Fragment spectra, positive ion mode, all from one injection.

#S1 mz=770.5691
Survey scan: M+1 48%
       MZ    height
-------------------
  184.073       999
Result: Likely formula C43H80NO8P ([M+H]+, ion C43H81NO8P+). Likely class: Glycerophospholipids. RT = 631 s CE 30.
Assigned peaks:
184.073: C5H15NO4P+

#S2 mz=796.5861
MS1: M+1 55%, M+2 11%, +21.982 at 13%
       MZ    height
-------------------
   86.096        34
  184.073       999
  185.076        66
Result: The ion is C45H83NO8P+. Likely class: Glycerophospholipids. RT = 631 s CE 30.
Assigned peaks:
184.073: C5H15NO4P+

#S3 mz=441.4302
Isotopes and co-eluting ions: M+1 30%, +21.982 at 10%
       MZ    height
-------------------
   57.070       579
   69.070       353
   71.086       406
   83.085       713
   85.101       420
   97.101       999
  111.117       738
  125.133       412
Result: The ion is C28H57O3+. RT = 631 s CE 30.
Assigned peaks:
125.133: C9H17+
111.117: C8H15+
97.101: C7H13+
85.101: C6H13+
83.085: C6H11+
71.086: C5H11+
69.070: C5H9+
57.070: C4H9+

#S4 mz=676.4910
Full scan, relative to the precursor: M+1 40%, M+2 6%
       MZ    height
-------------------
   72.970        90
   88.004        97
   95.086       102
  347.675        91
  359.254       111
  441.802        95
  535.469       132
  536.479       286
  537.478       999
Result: Lipid PE 31:1 (C36H70NO8P, [M+H]+); chains and positions are not fixed. RT = 631 s CE 30.
Assigned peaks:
536.479: C30H67NO4P+
95.086: C7H11+

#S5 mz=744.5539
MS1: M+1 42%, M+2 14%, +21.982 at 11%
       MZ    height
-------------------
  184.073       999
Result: Likely formula C41H78NO8P ([M+H]+, ion C41H79NO8P+). Likely class: Glycerophospholipids. RT = 632 s CE 30.
Assigned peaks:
184.073: C5H15NO4P+

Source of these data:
Acquired on: Thermo Orbitrap ID-X Tribrid
Study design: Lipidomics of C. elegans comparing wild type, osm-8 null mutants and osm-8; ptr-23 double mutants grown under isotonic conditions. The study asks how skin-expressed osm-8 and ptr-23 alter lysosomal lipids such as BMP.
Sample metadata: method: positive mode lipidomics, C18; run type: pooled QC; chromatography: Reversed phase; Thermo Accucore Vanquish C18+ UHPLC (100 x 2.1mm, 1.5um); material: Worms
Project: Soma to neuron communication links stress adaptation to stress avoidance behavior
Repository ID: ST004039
